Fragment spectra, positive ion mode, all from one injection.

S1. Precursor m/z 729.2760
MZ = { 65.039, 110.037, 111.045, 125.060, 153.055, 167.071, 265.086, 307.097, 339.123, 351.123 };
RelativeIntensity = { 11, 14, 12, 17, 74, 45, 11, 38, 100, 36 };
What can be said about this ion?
Ion formula C37H45O15+; adduct and structure open. Energy setting: 27.5.
Peak formulas, by exact mass: 65.039 = C5H5+; 110.037 = C6H6O2+•; 111.045 = C6H7O2+; 125.060 = C7H9O2+; 153.055 = C8H9O3+; 167.071 = C9H11O3+; 265.086 = C17H13O3+; 307.097 = C19H15O4+; 339.123 = C20H19O5+; 351.123 = C21H19O5+

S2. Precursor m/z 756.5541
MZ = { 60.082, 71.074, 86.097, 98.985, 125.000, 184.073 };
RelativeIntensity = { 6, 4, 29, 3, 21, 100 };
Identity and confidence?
PC 34:3, C42H78NO8P, [M+H]+; phosphatidylcholine by its class-specific fragments. Sum composition; the individual chains are not resolved. Energy setting: 27.5.
Peak formulas, by exact mass: 60.082 = C3H10N+; 86.097 = C5H12N+; 125.000 = C2H6O4P+; 184.073 = C5H15NO4P+

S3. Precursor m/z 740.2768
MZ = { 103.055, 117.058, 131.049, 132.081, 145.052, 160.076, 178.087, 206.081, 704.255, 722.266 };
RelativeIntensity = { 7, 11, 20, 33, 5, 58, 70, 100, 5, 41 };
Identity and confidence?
C34H46NO17+; most likely C34H45NO17 as [M+H]+. No structure assigned. Energy setting: 27.5.
Peak formulas, by exact mass: 103.055 = C8H7+; 117.058 = C8H7N+•; 131.049 = C9H7O+; 132.081 = C9H10N+; 160.076 = C10H10NO+; 178.087 = C10H12NO2+; 206.081 = C11H12NO3+; 704.255 = C34H42NO15+; 722.266 = C34H44NO16+

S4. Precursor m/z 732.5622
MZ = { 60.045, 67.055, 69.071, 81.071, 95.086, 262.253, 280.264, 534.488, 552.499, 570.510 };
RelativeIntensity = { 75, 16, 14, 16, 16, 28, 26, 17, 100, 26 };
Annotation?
C40H78NO10+; most likely C40H77NO10 as [M+H]+. No structure assigned. Likely class: Sphingolipids. Energy setting: 27.5.
Peak formulas, by exact mass: 60.045 = C2H6NO+; 67.055 = C5H7+; 69.071 = C5H9+; 81.071 = C6H9+; 95.086 = C7H11+; 262.253 = C18H32N+; 280.264 = C18H34NO+; 534.488 = C34H64NO3+; 552.499 = C34H66NO4+; 570.510 = C34H68NO5+

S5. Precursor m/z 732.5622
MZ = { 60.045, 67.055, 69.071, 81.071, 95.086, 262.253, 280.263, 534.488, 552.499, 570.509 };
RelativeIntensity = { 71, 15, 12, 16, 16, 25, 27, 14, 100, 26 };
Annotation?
C40H78NO10+; most likely C40H77NO10 as [M+H]+. No structure assigned. Energy setting: 27.5.
Peak formulas, by exact mass: 60.045 = C2H6NO+; 67.055 = C5H7+; 69.071 = C5H9+; 81.071 = C6H9+; 95.086 = C7H11+; 262.253 = C18H32N+; 280.263 = C18H34NO+; 534.488 = C34H64NO3+; 552.499 = C34H66NO4+; 570.509 = C34H68NO5+

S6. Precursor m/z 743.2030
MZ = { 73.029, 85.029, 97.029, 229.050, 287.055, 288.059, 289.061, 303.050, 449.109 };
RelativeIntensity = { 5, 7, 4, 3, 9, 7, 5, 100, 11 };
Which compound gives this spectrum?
Ion formula C32H39O20+; adduct and structure open. Energy setting: 27.5.
Peak formulas, by exact mass: 73.029 = C3H5O2+; 85.029 = C4H5O2+; 287.055 = C15H11O6+; 303.050 = C15H11O7+; 449.109 = C21H21O11+

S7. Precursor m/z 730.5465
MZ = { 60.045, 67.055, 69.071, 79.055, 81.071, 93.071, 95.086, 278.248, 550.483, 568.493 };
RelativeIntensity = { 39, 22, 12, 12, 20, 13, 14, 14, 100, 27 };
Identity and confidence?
C40H76NO10+; most likely C40H75NO10 as [M+H]+. No structure assigned. Likely class: Sphingolipids. Energy setting: 27.5.
Peak formulas, by exact mass: 60.045 = C2H6NO+; 67.055 = C5H7+; 69.071 = C5H9+; 79.055 = C6H7+; 81.071 = C6H9+; 93.071 = C7H9+; 95.086 = C7H11+; 278.248 = C18H32NO+; 550.483 = C34H64NO4+; 568.493 = C34H66NO5+

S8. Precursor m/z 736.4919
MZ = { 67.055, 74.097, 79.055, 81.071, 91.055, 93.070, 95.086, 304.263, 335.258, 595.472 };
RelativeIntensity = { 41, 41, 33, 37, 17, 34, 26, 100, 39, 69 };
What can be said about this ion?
[M+H]+ of PE 36:6, C41H70NO8P (rule-based lipid annotation). Only the total of carbons and double bonds is known. Energy setting: 27.5.
Peak formulas, by exact mass: 67.055 = C5H7+; 74.097 = C4H12N+; 79.055 = C6H7+; 81.071 = C6H9+; 91.055 = C7H7+; 93.070 = C7H9+; 95.086 = C7H11+; 304.263 = C20H34NO+; 335.258 = C21H35O3+

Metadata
Study organism: Euonymus alatus
MS platform: Q Exactive
Study: Reference metabolome of Euonymus alatus, several tissues, redundant spectra removed
